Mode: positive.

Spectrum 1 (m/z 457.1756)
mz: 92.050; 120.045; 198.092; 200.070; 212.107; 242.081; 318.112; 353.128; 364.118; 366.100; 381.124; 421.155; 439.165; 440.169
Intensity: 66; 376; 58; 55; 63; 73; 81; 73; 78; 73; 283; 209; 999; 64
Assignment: C27H25N2O5+; most likely C27H24N2O5 as [M+H]+. No structure assigned. Energy setting: 27.5.
Fragment ions: 92.050: C6H6N+ | 120.045: C7H6NO+ | 198.092: C13H12NO+ | 200.070: C12H10NO2+ | 212.107: C14H14NO+ | 242.081: C14H12NO3+ | 318.112: C20H16NO3+ (C7H9NO2 lost) | 353.128: C23H17N2O2+ (C4H8O3 lost) | 364.118: C21H18NO5+ (C6H7N lost) | 381.124: C24H17N2O3+ (C3H8O2 lost) | 421.155: C27H21N2O3+ (2 H2O lost) | 439.165: C27H23N2O4+ (H2O lost)

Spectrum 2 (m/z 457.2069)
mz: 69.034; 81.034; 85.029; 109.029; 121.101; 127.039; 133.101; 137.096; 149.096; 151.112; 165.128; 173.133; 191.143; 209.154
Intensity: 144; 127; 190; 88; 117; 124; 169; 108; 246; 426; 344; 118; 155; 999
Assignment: The ion is C22H33O10+. Energy setting: 27.5.
Fragment ions: 69.034: C4H5O+ | 81.034: C5H5O+ | 85.029: C4H5O2+ | 109.029: C6H5O2+ | 121.101: C9H13+ | 127.039: C6H7O3+ | 133.101: C10H13+ | 137.096: C9H13O+ | 149.096: C10H13O+ | 151.112: C10H15O+ | 165.128: C11H17O+ | 173.133: C13H17+ | 191.143: C13H19O+ | 209.154: C13H21O2+

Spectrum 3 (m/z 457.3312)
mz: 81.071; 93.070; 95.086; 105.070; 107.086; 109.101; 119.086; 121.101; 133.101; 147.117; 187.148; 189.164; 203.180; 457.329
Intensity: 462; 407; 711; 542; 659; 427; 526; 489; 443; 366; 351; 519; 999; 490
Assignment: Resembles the [M+H-H2O]+ spectrum of Asiatic Acid (CC1CCC2(C(=O)O)CCC3(C)C(=CCC4C5(C)CC(O)C(O)C(C)(CO)C5CCC43C)C2C1C, m/z 471.3469); the precursor differs by -CH2. Ion formula C29H45O4+. The link is tentative. Energy setting: 27.5.
Fragment ions: 81.071: C6H9+ | 93.070: C7H9+ | 95.086: C7H11+ | 105.070: C8H9+ | 107.086: C8H11+ | 109.101: C8H13+ | 119.086: C9H11+ | 121.101: C9H13+ | 133.101: C10H13+ | 147.117: C11H15+ | 187.148: C14H19+ | 189.164: C14H21+ | 203.180: C15H23+ | 457.329: C29H45O4+ (precursor)

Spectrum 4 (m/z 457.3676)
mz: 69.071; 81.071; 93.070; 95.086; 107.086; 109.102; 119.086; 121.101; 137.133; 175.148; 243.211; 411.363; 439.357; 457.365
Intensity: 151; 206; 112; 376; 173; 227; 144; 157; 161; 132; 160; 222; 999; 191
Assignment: C30H49O3+; most likely C30H48O3 as [M+H]+. No structure assigned. Energy setting: 27.5.
Fragment ions: 69.071: C5H9+ | 81.071: C6H9+ | 93.070: C7H9+ | 95.086: C7H11+ | 107.086: C8H11+ | 109.102: C8H13+ | 119.086: C9H11+ | 121.101: C9H13+ | 137.133: C10H17+ | 175.148: C13H19+ | 243.211: C18H27+ | 411.363: C29H47O+ (CH2O2 lost) | 439.357: C30H47O2+ (H2O lost) | 457.365: C30H49O3+ (precursor)

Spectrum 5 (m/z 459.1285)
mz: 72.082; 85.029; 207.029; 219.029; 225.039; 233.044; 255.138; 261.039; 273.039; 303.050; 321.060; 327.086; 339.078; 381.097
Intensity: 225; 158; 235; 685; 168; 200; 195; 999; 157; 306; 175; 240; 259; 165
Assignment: Formula C23H22O10 ([M+H]+), rings plus double bonds: 13. No structure assigned. Energy setting: 27.5.
Fragment ions: 85.029: C4H5O2+ | 207.029: C10H7O5+ | 219.029: C11H7O5+ | 225.039: C10H9O6+ | 233.044: C12H9O5+ | 255.138: C17H19O2+ | 261.039: C13H9O6+ (C10H14O4 lost) | 273.039: C14H9O6+ (C9H14O4 lost) | 303.050: C15H11O7+ (C8H12O3 lost) | 321.060: C15H13O8+ (C8H10O2 lost) | 327.086: C18H15O6+ (C5H8O4 lost) | 381.097: C21H17O7+ (C2H6O3 lost)

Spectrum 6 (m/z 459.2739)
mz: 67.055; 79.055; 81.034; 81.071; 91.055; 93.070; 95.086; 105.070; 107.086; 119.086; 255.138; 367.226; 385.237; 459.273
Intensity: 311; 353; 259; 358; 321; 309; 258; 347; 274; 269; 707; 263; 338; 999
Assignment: The ion is C27H39O6+. Energy setting: 27.5.
Fragment ions: 67.055: C5H7+ | 79.055: C6H7+ | 81.034: C5H5O+ | 81.071: C6H9+ | 91.055: C7H7+ | 93.070: C7H9+ | 95.086: C7H11+ | 105.070: C8H9+ | 107.086: C8H11+ | 119.086: C9H11+ | 255.138: C17H19O2+ | 367.226: C24H31O3+ (C3H8O3 lost) | 385.237: C24H33O4+ (C3H6O2 lost) | 459.273: C27H39O6+ (precursor)

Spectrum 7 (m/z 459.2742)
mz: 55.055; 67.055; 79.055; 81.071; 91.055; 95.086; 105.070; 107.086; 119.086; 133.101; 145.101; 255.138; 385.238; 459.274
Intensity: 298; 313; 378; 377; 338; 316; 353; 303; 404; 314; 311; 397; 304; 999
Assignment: The ion is C27H39O6+. Energy setting: 27.5.
Fragment ions: 55.055: C4H7+ | 67.055: C5H7+ | 79.055: C6H7+ | 81.071: C6H9+ | 91.055: C7H7+ | 95.086: C7H11+ | 105.070: C8H9+ | 107.086: C8H11+ | 119.086: C9H11+ | 133.101: C10H13+ | 145.101: C11H13+ | 255.138: C17H19O2+ | 385.238: C24H33O4+ (C3H6O2 lost) | 459.274: C27H39O6+ (precursor)

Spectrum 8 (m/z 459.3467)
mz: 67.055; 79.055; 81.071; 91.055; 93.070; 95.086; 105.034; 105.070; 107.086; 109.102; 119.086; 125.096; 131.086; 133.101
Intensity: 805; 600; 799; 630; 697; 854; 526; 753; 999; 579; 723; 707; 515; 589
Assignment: The ion is C29H47O4+. Energy setting: 27.5.
Fragment ions: 67.055: C5H7+ | 79.055: C6H7+ | 81.071: C6H9+ | 91.055: C7H7+ | 93.070: C7H9+ | 95.086: C7H11+ | 105.034: C7H5O+ | 105.070: C8H9+ | 107.086: C8H11+ | 109.102: C8H13+ | 119.086: C9H11+ | 125.096: C8H13O+ | 131.086: C10H11+ | 133.101: C10H13+

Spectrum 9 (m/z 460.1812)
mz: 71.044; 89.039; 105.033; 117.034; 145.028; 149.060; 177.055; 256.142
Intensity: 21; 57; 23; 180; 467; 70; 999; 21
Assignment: C20H30NO11+; most likely C20H26O11 as [M+NH4]+. No structure assigned. Energy setting: 27.5.
Fragment ions: 89.039: C7H5+ | 117.034: C8H5O+ | 145.028: C9H5O2+ | 149.060: C9H9O2+ | 177.055: C10H9O3+

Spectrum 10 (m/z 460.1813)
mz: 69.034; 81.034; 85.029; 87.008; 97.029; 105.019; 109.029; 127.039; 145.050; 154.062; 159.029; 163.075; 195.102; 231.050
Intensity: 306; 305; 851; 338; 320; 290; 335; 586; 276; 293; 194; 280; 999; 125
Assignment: C20H30NO11+; most likely C20H26O11 as [M+NH4]+. No structure assigned. Energy setting: 27.5.
Chance of each structure for C20H26O11 [M+NH4]+: 11% C=CCc1cc(OC)c(OC2OC(COC(=O)CC(=O)O)C(O)C(O)C2O)c(OC)c1 (in silico) | 89% other
Fragment ions: 69.034: C4H5O+ | 81.034: C5H5O+ | 85.029: C4H5O2+ | 87.008: C3H3O3+ | 97.029: C5H5O2+ | 105.019: C3H5O4+ | 109.029: C6H5O2+ | 127.039: C6H7O3+ | 145.050: C6H9O4+ | 154.062: C8H10O3+• | 159.029: C6H7O5+ | 163.075: C10H11O2+ | 195.102: C11H15O3+ | 231.050: C9H11O7+

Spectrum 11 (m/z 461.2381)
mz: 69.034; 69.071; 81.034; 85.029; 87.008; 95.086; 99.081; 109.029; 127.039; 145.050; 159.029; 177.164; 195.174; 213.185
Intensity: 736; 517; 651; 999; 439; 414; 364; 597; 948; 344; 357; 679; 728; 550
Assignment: The ion is C22H37O10+. Energy setting: 27.5.
Fragment ions: 69.034: C4H5O+ | 69.071: C5H9+ | 81.034: C5H5O+ | 85.029: C4H5O2+ | 87.008: C3H3O3+ | 95.086: C7H11+ | 99.081: C6H11O+ | 109.029: C6H5O2+ | 127.039: C6H7O3+ | 145.050: C6H9O4+ | 159.029: C6H7O5+ | 177.164: C13H21+ | 195.174: C13H23O+ | 213.185: C13H25O2+

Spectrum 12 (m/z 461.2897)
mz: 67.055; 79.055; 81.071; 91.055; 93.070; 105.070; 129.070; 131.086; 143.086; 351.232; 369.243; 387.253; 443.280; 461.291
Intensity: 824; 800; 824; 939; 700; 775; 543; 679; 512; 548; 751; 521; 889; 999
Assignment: The ion is C27H41O6+. Energy setting: 27.5.
Fragment ions: 67.055: C5H7+ | 79.055: C6H7+ | 81.071: C6H9+ | 91.055: C7H7+ | 93.070: C7H9+ | 105.070: C8H9+ | 129.070: C10H9+ | 131.086: C10H11+ | 143.086: C11H11+ | 351.232: C24H31O2+ (C3H10O4 lost) | 369.243: C24H33O3+ (C3H8O3 lost) | 387.253: C24H35O4+ (C3H6O2 lost) | 443.280: C27H39O5+ (H2O lost) | 461.291: C27H41O6+ (precursor)

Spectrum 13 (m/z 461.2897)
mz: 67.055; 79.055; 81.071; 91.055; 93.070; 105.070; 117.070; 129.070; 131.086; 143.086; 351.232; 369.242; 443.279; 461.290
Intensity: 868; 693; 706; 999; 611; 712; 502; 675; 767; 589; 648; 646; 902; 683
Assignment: The ion is C27H41O6+. Energy setting: 27.5.
Fragment ions: 67.055: C5H7+ | 79.055: C6H7+ | 81.071: C6H9+ | 91.055: C7H7+ | 93.070: C7H9+ | 105.070: C8H9+ | 117.070: C9H9+ | 129.070: C10H9+ | 131.086: C10H11+ | 143.086: C11H11+ | 351.232: C24H31O2+ (C3H10O4 lost) | 369.242: C24H33O3+ (C3H8O3 lost) | 443.279: C27H39O5+ (H2O lost) | 461.290: C27H41O6+ (precursor)

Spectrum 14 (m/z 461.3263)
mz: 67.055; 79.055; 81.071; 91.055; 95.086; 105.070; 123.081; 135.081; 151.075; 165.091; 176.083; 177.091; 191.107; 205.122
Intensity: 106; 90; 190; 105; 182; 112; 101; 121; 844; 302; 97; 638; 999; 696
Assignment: The ion is C28H45O5+. Energy setting: 27.5.
Fragment ions: 67.055: C5H7+ | 79.055: C6H7+ | 81.071: C6H9+ | 91.055: C7H7+ | 95.086: C7H11+ | 105.070: C8H9+ | 123.081: C8H11O+ | 135.081: C9H11O+ | 151.075: C9H11O2+ | 165.091: C10H13O2+ | 177.091: C11H13O2+ | 191.107: C12H15O2+ | 205.122: C13H17O2+

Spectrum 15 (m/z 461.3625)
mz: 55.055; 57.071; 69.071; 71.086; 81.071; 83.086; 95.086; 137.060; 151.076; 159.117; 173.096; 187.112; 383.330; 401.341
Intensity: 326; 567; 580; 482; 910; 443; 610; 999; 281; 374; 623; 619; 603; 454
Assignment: The ion is C29H49O4+. Energy setting: 27.5.
Fragment ions: 55.055: C4H7+ | 57.071: C4H9+ | 69.071: C5H9+ | 71.086: C5H11+ | 81.071: C6H9+ | 83.086: C6H11+ | 95.086: C7H11+ | 137.060: C8H9O2+ | 151.076: C9H11O2+ | 159.117: C12H15+ | 173.096: C12H13O+ | 187.112: C13H15O+ | 383.330: C27H43O+ (C2H6O3 lost) | 401.341: C27H45O2+ (C2H4O2 lost)

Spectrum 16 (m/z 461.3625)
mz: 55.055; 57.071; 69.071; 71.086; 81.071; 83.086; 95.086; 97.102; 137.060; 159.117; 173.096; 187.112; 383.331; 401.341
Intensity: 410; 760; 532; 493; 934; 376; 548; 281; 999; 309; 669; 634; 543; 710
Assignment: The ion is C29H49O4+. Energy setting: 27.5.
Fragment ions: 55.055: C4H7+ | 57.071: C4H9+ | 69.071: C5H9+ | 71.086: C5H11+ | 81.071: C6H9+ | 83.086: C6H11+ | 95.086: C7H11+ | 97.102: C7H13+ | 137.060: C8H9O2+ | 159.117: C12H15+ | 173.096: C12H13O+ | 187.112: C13H15O+ | 383.331: C27H43O+ (C2H6O3 lost) | 401.341: C27H45O2+ (C2H4O2 lost)

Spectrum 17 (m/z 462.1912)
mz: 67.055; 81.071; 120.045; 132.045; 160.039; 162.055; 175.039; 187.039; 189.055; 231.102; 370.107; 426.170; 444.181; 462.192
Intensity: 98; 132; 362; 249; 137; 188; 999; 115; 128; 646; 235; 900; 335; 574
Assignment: The ion is C27H28NO6+. Energy setting: 27.5.
Fragment ions: 67.055: C5H7+ | 81.071: C6H9+ | 120.045: C7H6NO+ | 132.045: C8H6NO+ | 160.039: C9H6NO2+ | 162.055: C9H8NO2+ | 175.039: C10H7O3+ | 187.039: C11H7O3+ | 189.055: C11H9O3+ | 231.102: C14H15O3+ | 426.170: C27H24NO4+ (2 H2O lost) | 444.181: C27H26NO5+ (H2O lost) | 462.192: C27H28NO6+ (precursor)

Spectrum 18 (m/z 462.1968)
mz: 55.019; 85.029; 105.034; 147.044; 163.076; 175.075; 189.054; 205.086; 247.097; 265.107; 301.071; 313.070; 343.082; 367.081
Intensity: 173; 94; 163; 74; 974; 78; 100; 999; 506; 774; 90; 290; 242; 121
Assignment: C20H32NO11+; most likely C20H28O11 as [M+NH4]+. No structure assigned. Energy setting: 27.5.
Fragment ions: 55.019: C3H3O+ | 85.029: C4H5O2+ | 105.034: C7H5O+ | 147.044: C9H7O2+ | 163.076: C10H11O2+ | 175.075: C11H11O2+ | 189.054: C11H9O3+ | 205.086: C12H13O3+ | 247.097: C14H15O4+ | 265.107: C14H17O5+ (C6H15NO6 lost)

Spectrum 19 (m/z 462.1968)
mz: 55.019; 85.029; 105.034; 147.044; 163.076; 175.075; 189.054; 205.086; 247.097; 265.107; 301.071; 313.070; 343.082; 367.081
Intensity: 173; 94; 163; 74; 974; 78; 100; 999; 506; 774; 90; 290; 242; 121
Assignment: C20H32NO11+; most likely C20H28O11 as [M+NH4]+. No structure assigned. Energy setting: 27.5.
Fragment ions: 55.019: C3H3O+ | 85.029: C4H5O2+ | 105.034: C7H5O+ | 147.044: C9H7O2+ | 163.076: C10H11O2+ | 175.075: C11H11O2+ | 189.054: C11H9O3+ | 205.086: C12H13O3+ | 247.097: C14H15O4+ | 265.107: C14H17O5+ (C6H15NO6 lost)

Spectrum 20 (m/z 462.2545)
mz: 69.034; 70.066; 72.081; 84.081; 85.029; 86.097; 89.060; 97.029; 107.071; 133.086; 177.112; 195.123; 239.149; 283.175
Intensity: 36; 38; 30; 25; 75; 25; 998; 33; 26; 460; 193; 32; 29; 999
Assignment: C18H40NO12+; most likely C18H36O12 as [M+NH4]+. No structure assigned. Energy setting: 27.5.
Chance of each structure for C18H36O12 [M+NH4]+: 20% OCCOCCOCCOCCOCCOCCOC1OC(CO)C(O)C(O)C1O (in silico) | 80% other
Fragment ions: 85.029: C4H5O2+ | 89.060: C4H9O2+ | 133.086: C6H13O3+ | 177.112: C8H17O4+ | 283.175: C12H27O7+ (C6H13NO5 lost)

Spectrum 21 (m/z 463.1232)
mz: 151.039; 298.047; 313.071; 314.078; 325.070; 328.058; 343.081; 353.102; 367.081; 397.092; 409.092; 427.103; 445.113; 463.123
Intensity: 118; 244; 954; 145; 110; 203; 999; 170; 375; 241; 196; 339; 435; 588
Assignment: The ion is C22H23O11+. Energy setting: 27.5.
Fragment ions: 151.039: C8H7O3+ | 298.047: C16H10O6+• | 313.071: C17H13O6+ (C5H10O5 lost) | 314.078: C17H14O6+• | 325.070: C18H13O6+ (C4H10O5 lost) | 328.058: C17H12O7+• | 343.081: C18H15O7+ (C4H8O4 lost) | 353.102: C20H17O6+ (C2H6O5 lost) | 367.081: C20H15O7+ (C2H8O4 lost) | 397.092: C21H17O8+ (CH6O3 lost) | 409.092: C22H17O8+ (3 H2O lost) | 427.103: C22H19O9+ (2 H2O lost) | 445.113: C22H21O10+ (H2O lost) | 463.123: C22H23O11+ (precursor)

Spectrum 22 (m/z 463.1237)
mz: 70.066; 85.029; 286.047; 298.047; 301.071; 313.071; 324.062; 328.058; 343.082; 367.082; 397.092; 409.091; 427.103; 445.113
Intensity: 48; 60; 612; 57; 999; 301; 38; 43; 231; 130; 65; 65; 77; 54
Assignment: The ion is C22H23O11+. Energy setting: 27.5.
Fragment ions: 85.029: C4H5O2+ | 286.047: C15H10O6+• | 301.071: C16H13O6+ (C6H10O5 lost) | 313.071: C17H13O6+ (C5H10O5 lost) | 343.082: C18H15O7+ (C4H8O4 lost) | 367.082: C20H15O7+ (C2H8O4 lost) | 397.092: C21H17O8+ (CH6O3 lost) | 427.103: C22H19O9+ (2 H2O lost) | 445.113: C22H21O10+ (H2O lost)

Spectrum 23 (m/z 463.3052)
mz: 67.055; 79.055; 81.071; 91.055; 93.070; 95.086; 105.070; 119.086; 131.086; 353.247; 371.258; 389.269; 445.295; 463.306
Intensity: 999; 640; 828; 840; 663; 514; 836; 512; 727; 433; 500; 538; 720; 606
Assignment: The ion is C27H43O6+. Energy setting: 27.5.
Fragment ions: 67.055: C5H7+ | 79.055: C6H7+ | 81.071: C6H9+ | 91.055: C7H7+ | 93.070: C7H9+ | 95.086: C7H11+ | 105.070: C8H9+ | 119.086: C9H11+ | 131.086: C10H11+ | 353.247: C24H33O2+ (C3H10O4 lost) | 371.258: C24H35O3+ (C3H8O3 lost) | 389.269: C24H37O4+ (C3H6O2 lost) | 445.295: C27H41O5+ (H2O lost) | 463.306: C27H43O6+ (precursor)

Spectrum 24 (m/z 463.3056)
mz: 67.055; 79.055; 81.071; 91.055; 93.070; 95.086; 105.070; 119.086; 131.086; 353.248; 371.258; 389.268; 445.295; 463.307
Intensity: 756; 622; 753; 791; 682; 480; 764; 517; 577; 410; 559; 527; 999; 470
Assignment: The ion is C27H43O6+. Energy setting: 27.5.
Fragment ions: 67.055: C5H7+ | 79.055: C6H7+ | 81.071: C6H9+ | 91.055: C7H7+ | 93.070: C7H9+ | 95.086: C7H11+ | 105.070: C8H9+ | 119.086: C9H11+ | 131.086: C10H11+ | 353.248: C24H33O2+ (C3H10O4 lost) | 371.258: C24H35O3+ (C3H8O3 lost) | 389.268: C24H37O4+ (C3H6O2 lost) | 445.295: C27H41O5+ (H2O lost) | 463.307: C27H43O6+ (precursor)

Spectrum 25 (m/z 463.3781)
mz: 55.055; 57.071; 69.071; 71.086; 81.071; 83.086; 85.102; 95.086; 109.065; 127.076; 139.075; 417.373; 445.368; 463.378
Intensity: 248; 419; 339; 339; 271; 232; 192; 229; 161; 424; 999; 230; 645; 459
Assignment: The ion is C29H51O4+. Energy setting: 27.5.
Fragment ions: 55.055: C4H7+ | 57.071: C4H9+ | 69.071: C5H9+ | 71.086: C5H11+ | 81.071: C6H9+ | 83.086: C6H11+ | 85.102: C6H13+ | 95.086: C7H11+ | 109.065: C7H9O+ | 127.076: C7H11O2+ | 139.075: C8H11O2+ | 417.373: C28H49O2+ (CH2O2 lost) | 445.368: C29H49O3+ (H2O lost) | 463.378: C29H51O4+ (precursor)

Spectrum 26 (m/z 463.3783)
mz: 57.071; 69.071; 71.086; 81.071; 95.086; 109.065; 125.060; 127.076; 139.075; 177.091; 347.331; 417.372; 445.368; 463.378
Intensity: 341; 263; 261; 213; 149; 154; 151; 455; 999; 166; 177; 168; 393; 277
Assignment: The ion is C29H51O4+. Energy setting: 27.5.
Chance of each structure for C29H50O4 [M+H]+: 13% CC1=C(C)C(=O)C2(CCC(C)(O)CCCC(C)CCCC(C)CCCC(C)C)OC2(C)C1=O | 13% Alpha-Tocospiro A, CC(=O)C1(O)C(C)=C(C)C(=O)C12CCC(C)(CCCC(C)CCCC(C)CCCC(C)C)O2 | 10% CC1=C(CCC(C)(O)CCCC(C)CCCC(C)CCCC(C)C)C(=O)C2(C)OC2(C)C1=O | 8% CC1=C2CCC(C)(CCCC(C)CCCC(C)CCCC(C)C)OC23OC3(C)C(C)(O)C1=O | 7% CC1=C(C)C(=O)C2(C)OC(C)(CCCC(C)CCCC(C)CCCC(C)C)CCC2(O)C1=O | 49% other
Fragment ions: 57.071: C4H9+ | 69.071: C5H9+ | 71.086: C5H11+ | 81.071: C6H9+ | 95.086: C7H11+ | 109.065: C7H9O+ | 125.060: C7H9O2+ | 127.076: C7H11O2+ | 139.075: C8H11O2+ | 177.091: C11H13O2+ | 347.331: C24H43O+ (C5H8O3 lost) | 417.372: C28H49O2+ (CH2O2 lost) | 445.368: C29H49O3+ (H2O lost) | 463.378: C29H51O4+ (precursor)

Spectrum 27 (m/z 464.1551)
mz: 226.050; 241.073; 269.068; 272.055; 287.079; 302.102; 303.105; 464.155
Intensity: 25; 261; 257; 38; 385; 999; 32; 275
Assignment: C22H26NO10+; most likely C22H25NO10 as [M+H]+. No structure assigned. Likely class: Quinolines and derivatives. Energy setting: 27.5.
Fragment ions: 241.073: C14H11NO3+• | 269.068: C15H11NO4+• | 287.079: C15H13NO5+• | 302.102: C16H16NO5+ (C6H10O5 lost) | 464.155: C22H26NO10+ (precursor)

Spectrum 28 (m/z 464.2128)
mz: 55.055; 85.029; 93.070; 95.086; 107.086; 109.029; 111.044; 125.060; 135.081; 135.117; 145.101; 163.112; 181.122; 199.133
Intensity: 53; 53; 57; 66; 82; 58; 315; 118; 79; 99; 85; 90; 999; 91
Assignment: C20H34NO11+; most likely C20H30O11 as [M+NH4]+. No structure assigned. Energy setting: 27.5.
Fragment ions: 55.055: C4H7+ | 85.029: C4H5O2+ | 93.070: C7H9+ | 95.086: C7H11+ | 107.086: C8H11+ | 109.029: C6H5O2+ | 111.044: C6H7O2+ | 125.060: C7H9O2+ | 135.081: C9H11O+ | 135.117: C10H15+ | 145.101: C11H13+ | 163.112: C11H15O+ | 181.122: C11H17O2+ | 199.133: C11H19O3+

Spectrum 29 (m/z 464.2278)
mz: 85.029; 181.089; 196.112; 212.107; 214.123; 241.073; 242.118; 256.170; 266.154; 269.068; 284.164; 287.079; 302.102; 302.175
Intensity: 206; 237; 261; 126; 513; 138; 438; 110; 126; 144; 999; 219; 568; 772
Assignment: C24H34NO8+; most likely C24H33NO8 as [M+H]+. No structure assigned. Energy setting: 27.5.
Fragment ions: 85.029: C4H5O2+ | 181.089: C13H11N+• | 196.112: C14H14N+ | 212.107: C14H14NO+ | 214.123: C14H16NO+ | 241.073: C14H11NO3+• | 242.118: C15H16NO2+ | 256.170: C17H22NO+ | 266.154: C18H20NO+ (C6H14O7 lost) | 284.164: C18H22NO2+ (C6H12O6 lost) | 287.079: C15H13NO5+• | 302.102: C16H16NO5+ (C8H18O3 lost) | 302.175: C18H24NO3+ (C6H10O5 lost)

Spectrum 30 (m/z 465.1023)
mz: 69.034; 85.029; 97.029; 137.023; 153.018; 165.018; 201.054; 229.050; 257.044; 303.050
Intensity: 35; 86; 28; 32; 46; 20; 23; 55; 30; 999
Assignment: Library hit: Hyperoside; C21H20O12; [M+H]+; O=c1c(OC2OC(CO)C(O)C(O)C2O)c(-c2ccc(O)c(O)c2)oc2cc(O)cc(O)c12. Ambiguous: Isoquercitroside (O=c1c(OC2OC(C(O)CO)C(O)C2O)c(-c2ccc(O)c(O)c2)oc2cc(O)cc(O)c12) fits too. Energy setting: 27.5.
Fragment ions: 69.034: C4H5O+ | 85.029: C4H5O2+ | 97.029: C5H5O2+ | 137.023: C7H5O3+ | 153.018: C7H5O4+ | 165.018: C8H5O4+ | 201.054: C12H9O3+ | 229.050: C13H9O4+ | 257.044: C14H9O5+ | 303.050: C15H11O7+ (C6H10O5 lost)

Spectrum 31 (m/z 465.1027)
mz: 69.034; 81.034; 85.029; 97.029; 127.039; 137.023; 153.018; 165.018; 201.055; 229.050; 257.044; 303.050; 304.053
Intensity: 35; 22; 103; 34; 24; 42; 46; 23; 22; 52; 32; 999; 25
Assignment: [M+H]+, C21H20O12, O=c1c(OC2OC(CO)C(O)C(O)C2O)c(-c2ccc(O)c(O)c2)oc2cc(O)cc(O)c12, Hyperoside [level 2] Alternative with the same formula: Isoquercitroside (O=c1c(OC2OC(C(O)CO)C(O)C2O)c(-c2ccc(O)c(O)c2)oc2cc(O)cc(O)c12). Energy setting: 27.5.
Fragment ions: 69.034: C4H5O+ | 81.034: C5H5O+ | 85.029: C4H5O2+ | 97.029: C5H5O2+ | 127.039: C6H7O3+ | 137.023: C7H5O3+ | 153.018: C7H5O4+ | 165.018: C8H5O4+ | 201.055: C12H9O3+ | 229.050: C13H9O4+ | 257.044: C14H9O5+ | 303.050: C15H11O7+ (C6H10O5 lost)

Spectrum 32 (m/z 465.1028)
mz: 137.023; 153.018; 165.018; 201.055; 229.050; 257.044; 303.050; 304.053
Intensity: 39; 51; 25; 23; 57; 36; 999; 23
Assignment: The ion is C21H21O12+. Energy setting: 27.5.
Fragment ions: 153.018: C7H5O4+ | 229.050: C13H9O4+ | 303.050: C15H11O7+ (C6H10O5 lost)

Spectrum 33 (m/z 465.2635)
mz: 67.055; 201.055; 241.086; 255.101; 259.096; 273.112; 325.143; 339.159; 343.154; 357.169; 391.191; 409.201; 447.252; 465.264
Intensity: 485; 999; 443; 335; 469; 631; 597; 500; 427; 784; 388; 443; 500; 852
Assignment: Ion formula probably C29H37O5+. Energy setting: 27.5.
Fragment ions: 67.055: C5H7+ | 201.055: C12H9O3+ | 241.086: C15H13O3+ | 255.101: C16H15O3+ | 259.096: C15H15O4+ | 273.112: C16H17O4+ (C13H20O lost) | 325.143: C20H21O4+ (C9H16O lost) | 339.159: C21H23O4+ (C8H14O lost) | 343.154: C20H23O5+ (C9H14 lost) | 357.169: C21H25O5+ (C8H12 lost) | 391.191: C25H27O4+ (C4H10O lost) | 409.201: C25H29O5+ (C4H8 lost) | 465.264: C29H37O5+ (precursor)

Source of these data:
Species named by the depositors: Citrus trifoliata
Acquired on: Q Exactive
Project: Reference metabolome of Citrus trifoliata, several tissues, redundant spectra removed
